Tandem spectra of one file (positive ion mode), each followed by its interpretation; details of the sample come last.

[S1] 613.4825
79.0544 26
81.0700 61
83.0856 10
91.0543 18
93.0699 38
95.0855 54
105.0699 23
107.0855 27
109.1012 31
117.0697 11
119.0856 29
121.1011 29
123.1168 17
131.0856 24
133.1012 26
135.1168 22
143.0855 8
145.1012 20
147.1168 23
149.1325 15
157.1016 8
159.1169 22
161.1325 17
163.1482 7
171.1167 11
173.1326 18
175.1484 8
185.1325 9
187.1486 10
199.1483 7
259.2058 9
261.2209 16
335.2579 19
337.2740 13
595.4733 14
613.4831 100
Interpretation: Likely formula C39H64O5 ([M+H]+, ion C39H65O5+). Confidence 0.95. RT 782 s.
Annotated peaks: 613.4831: C39H65O5+ (precursor); 595.4733: C39H63O4+ (H2O lost); 337.2740: C21H37O3+; 335.2579: C21H35O3+; 261.2209: C18H29O+; 259.2058: C18H27O+; 199.1483: C15H19+; 187.1486: C14H19+; 185.1325: C14H17+; 175.1484: C13H19+; 173.1326: C13H17+; 171.1167: C13H15+; 163.1482: C12H19+; 161.1325: C12H17+; 159.1169: C12H15+; 157.1016: C12H13+; 149.1325: C11H17+; 147.1168: C11H15+; 145.1012: C11H13+; 143.0855: C11H11+; 135.1168: C10H15+; 133.1012: C10H13+; 131.0856: C10H11+; 123.1168: C9H15+; 121.1011: C9H13+; 119.0856: C9H11+; 117.0697: C9H9+; 109.1012: C8H13+; 107.0855: C8H11+; 105.0699: C8H9+; 95.0855: C7H11+; 93.0699: C7H9+; 91.0543: C7H7+; 83.0856: C6H11+; 81.0700: C6H9+; 79.0544: C6H7+

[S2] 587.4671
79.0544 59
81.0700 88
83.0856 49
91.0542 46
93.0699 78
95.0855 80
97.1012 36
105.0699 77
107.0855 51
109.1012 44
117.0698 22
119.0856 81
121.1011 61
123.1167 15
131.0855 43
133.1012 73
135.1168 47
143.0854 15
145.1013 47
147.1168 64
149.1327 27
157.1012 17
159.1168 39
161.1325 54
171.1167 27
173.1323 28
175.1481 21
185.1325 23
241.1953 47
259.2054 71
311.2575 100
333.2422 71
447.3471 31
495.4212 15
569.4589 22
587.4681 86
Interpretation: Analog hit: DG 36:6 | [M+H]+ | delta -26.0157 | -C2H2. Ion C37H63O5+, neutral C37H62O5. Treat the relationship as a lead only. RT 779 s.
Annotated peaks: 587.4681: C37H63O5+ (precursor); 259.2054: C18H27O+; 185.1325: C14H17+; 175.1481: C13H19+; 173.1323: C13H17+; 171.1167: C13H15+; 161.1325: C12H17+; 159.1168: C12H15+; 157.1012: C12H13+; 149.1327: C11H17+; 147.1168: C11H15+; 145.1013: C11H13+; 143.0854: C11H11+; 135.1168: C10H15+; 133.1012: C10H13+; 131.0855: C10H11+; 123.1167: C9H15+; 121.1011: C9H13+; 119.0856: C9H11+; 117.0698: C9H9+; 109.1012: C8H13+; 107.0855: C8H11+; 105.0699: C8H9+; 97.1012: C7H13+; 95.0855: C7H11+; 93.0699: C7H9+; 91.0542: C7H7+; 83.0856: C6H11+; 81.0700: C6H9+; 79.0544: C6H7+

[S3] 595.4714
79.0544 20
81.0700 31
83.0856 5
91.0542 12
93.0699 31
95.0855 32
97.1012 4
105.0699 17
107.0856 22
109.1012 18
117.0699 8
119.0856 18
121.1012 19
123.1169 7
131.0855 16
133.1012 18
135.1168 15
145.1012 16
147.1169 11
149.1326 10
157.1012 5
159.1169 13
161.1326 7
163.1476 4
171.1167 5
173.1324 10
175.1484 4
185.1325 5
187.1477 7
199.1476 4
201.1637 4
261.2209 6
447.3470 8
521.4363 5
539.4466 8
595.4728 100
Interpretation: Composition C39H63O4+; not identified further. Confidence 1.00. RT 779 s.
Annotated peaks: 595.4728: C39H63O4+ (precursor); 539.4466: C36H59O3+ (C3H4O lost); 521.4363: C36H57O2+ (C3H6O2 lost); 447.3470: C28H47O4+; 261.2209: C18H29O+; 201.1637: C15H21+; 199.1476: C15H19+; 187.1477: C14H19+; 185.1325: C14H17+; 175.1484: C13H19+; 173.1324: C13H17+; 171.1167: C13H15+; 163.1476: C12H19+; 161.1326: C12H17+; 159.1169: C12H15+; 157.1012: C12H13+; 149.1326: C11H17+; 147.1169: C11H15+; 145.1012: C11H13+; 135.1168: C10H15+; 133.1012: C10H13+; 131.0855: C10H11+; 123.1169: C9H15+; 121.1012: C9H13+; 119.0856: C9H11+; 117.0699: C9H9+; 109.1012: C8H13+; 107.0856: C8H11+; 105.0699: C8H9+; 97.1012: C7H13+; 95.0855: C7H11+; 93.0699: C7H9+; 91.0542: C7H7+; 83.0856: C6H11+; 81.0700: C6H9+; 79.0544: C6H7+

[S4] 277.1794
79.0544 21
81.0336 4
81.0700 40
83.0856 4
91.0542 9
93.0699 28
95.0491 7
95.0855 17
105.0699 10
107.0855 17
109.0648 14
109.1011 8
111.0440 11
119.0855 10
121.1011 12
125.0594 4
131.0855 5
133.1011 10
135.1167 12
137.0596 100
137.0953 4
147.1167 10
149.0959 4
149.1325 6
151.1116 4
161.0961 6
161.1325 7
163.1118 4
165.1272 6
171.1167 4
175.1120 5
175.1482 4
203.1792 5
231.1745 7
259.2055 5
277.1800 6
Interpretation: Composition C17H25O3+; not identified further. Confidence 1.00. RT 782 s.
Annotated peaks: 277.1800: C17H25O3+ (precursor); 231.1745: C16H23O+ (CH2O2 lost); 203.1792: C15H23+ (C2H2O3 lost); 175.1120: C12H15O+; 165.1272: C11H17O+; 161.1325: C12H17+; 161.0961: C11H13O+; 149.1325: C11H17+; 149.0959: C10H13O+; 147.1167: C11H15+; 137.0596: C8H9O2+; 135.1167: C10H15+; 133.1011: C10H13+; 131.0855: C10H11+; 121.1011: C9H13+; 119.0855: C9H11+; 111.0440: C6H7O2+; 109.1011: C8H13+; 109.0648: C7H9O+; 107.0855: C8H11+; 105.0699: C8H9+; 95.0855: C7H11+; 95.0491: C6H7O+; 93.0699: C7H9+; 91.0542: C7H7+; 83.0856: C6H11+; 81.0700: C6H9+; 79.0544: C6H7+

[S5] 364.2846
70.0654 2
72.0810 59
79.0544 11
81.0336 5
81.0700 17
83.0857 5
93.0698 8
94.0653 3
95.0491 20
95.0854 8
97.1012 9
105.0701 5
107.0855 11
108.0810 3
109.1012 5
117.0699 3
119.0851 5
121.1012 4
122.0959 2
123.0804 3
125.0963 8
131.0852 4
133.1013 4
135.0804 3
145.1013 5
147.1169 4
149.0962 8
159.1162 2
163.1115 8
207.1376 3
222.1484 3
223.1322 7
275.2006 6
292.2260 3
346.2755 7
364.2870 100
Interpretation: Unassigned. RT 781 s.

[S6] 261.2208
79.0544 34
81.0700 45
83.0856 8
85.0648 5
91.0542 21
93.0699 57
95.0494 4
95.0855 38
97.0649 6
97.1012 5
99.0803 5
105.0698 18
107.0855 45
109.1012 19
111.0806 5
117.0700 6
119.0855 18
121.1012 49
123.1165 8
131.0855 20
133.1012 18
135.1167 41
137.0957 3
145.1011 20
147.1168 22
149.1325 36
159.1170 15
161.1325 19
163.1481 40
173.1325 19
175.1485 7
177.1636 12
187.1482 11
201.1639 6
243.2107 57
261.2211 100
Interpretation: Composition C18H29O+; not identified further. Class: Fatty Acyls. Possibly formed in the source. Confidence 1.00. RT 777 s.
Annotated peaks: 261.2211: C18H29O+ (precursor); 243.2107: C18H27+ (H2O lost); 201.1639: C15H21+ (C3H8O lost); 187.1482: C14H19+ (C4H10O lost); 177.1636: C13H21+ (C5H8O lost); 175.1485: C13H19+ (C5H10O lost); 173.1325: C13H17+ (C5H12O lost); 163.1481: C12H19+ (C6H10O lost); 161.1325: C12H17+; 159.1170: C12H15+; 149.1325: C11H17+; 147.1168: C11H15+; 145.1011: C11H13+; 137.0957: C9H13O+; 135.1167: C10H15+; 133.1012: C10H13+; 131.0855: C10H11+; 123.1165: C9H15+; 121.1012: C9H13+; 119.0855: C9H11+; 117.0700: C9H9+; 111.0806: C7H11O+; 109.1012: C8H13+; 107.0855: C8H11+; 105.0698: C8H9+; 99.0803: C6H11O+; 97.1012: C7H13+; 97.0649: C6H9O+; 95.0855: C7H11+; 95.0494: C6H7O+; 93.0699: C7H9+; 91.0542: C7H7+; 85.0648: C5H9O+; 83.0856: C6H11+; 81.0700: C6H9+; 79.0544: C6H7+

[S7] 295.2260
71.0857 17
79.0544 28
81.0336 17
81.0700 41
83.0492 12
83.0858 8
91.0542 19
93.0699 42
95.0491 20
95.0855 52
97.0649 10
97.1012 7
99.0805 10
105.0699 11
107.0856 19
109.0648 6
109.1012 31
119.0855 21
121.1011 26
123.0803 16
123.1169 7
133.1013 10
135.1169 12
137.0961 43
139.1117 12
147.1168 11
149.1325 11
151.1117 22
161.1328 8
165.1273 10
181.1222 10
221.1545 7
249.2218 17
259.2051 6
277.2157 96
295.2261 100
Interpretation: Composition C18H31O3+; not identified further. Confidence 1.00. RT 778 s.
Annotated peaks: 295.2261: C18H31O3+ (precursor); 277.2157: C18H29O2+ (H2O lost); 259.2051: C18H27O+ (2 H2O lost); 249.2218: C17H29O+ (CH2O2 lost); 221.1545: C14H21O2+ (C4H10O lost); 181.1222: C11H17O2+; 165.1273: C11H17O+; 161.1328: C12H17+; 151.1117: C10H15O+; 149.1325: C11H17+; 147.1168: C11H15+; 139.1117: C9H15O+; 137.0961: C9H13O+; 135.1169: C10H15+; 133.1013: C10H13+; 123.1169: C9H15+; 123.0803: C8H11O+; 121.1011: C9H13+; 119.0855: C9H11+; 109.1012: C8H13+; 109.0648: C7H9O+; 107.0856: C8H11+; 105.0699: C8H9+; 99.0805: C6H11O+; 97.1012: C7H13+; 97.0649: C6H9O+; 95.0855: C7H11+; 95.0491: C6H7O+; 93.0699: C7H9+; 91.0542: C7H7+; 83.0858: C6H11+; 83.0492: C5H7O+; 81.0700: C6H9+; 81.0336: C5H5O+; 79.0544: C6H7+; 71.0857: C5H11+

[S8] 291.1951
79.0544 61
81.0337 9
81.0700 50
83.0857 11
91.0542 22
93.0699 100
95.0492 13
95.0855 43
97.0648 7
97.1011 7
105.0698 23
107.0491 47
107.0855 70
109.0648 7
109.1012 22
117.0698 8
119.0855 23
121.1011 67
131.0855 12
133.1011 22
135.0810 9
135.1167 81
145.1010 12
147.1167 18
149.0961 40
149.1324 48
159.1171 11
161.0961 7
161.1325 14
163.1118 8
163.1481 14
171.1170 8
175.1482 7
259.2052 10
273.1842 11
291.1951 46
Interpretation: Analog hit: FA 18:3;O | [M+H-H2O]+ | delta +13.9793 | +O -H2. Ion formula C18H27O3+. Reads as CH2 oxidized to a carbonyl. The formula is firmer than the structure. RT 777 s.
Annotated peaks: 291.1951: C18H27O3+ (precursor); 273.1842: C18H25O2+ (H2O lost); 175.1482: C13H19+; 171.1170: C13H15+; 163.1481: C12H19+; 163.1118: C11H15O+; 161.1325: C12H17+; 161.0961: C11H13O+; 159.1171: C12H15+; 149.1324: C11H17+; 149.0961: C10H13O+; 147.1167: C11H15+; 145.1010: C11H13+; 135.1167: C10H15+; 135.0810: C9H11O+; 133.1011: C10H13+; 131.0855: C10H11+; 121.1011: C9H13+; 119.0855: C9H11+; 117.0698: C9H9+; 109.1012: C8H13+; 109.0648: C7H9O+; 107.0855: C8H11+; 107.0491: C7H7O+; 105.0698: C8H9+; 97.1011: C7H13+; 97.0648: C6H9O+; 95.0855: C7H11+; 95.0492: C6H7O+; 93.0699: C7H9+; 91.0542: C7H7+; 83.0857: C6H11+; 81.0700: C6H9+; 81.0337: C5H5O+; 79.0544: C6H7+

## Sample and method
Source: Solanum lycopersicum
MS platform: Q Exactive
Sample metadata: extract: methanol-water (1:1); material: Seedling; method: Scherzo column, positive ESI, Q Exactive; time: 1 days post planting
Title: Tomato Endophyte Positive Mode
Repository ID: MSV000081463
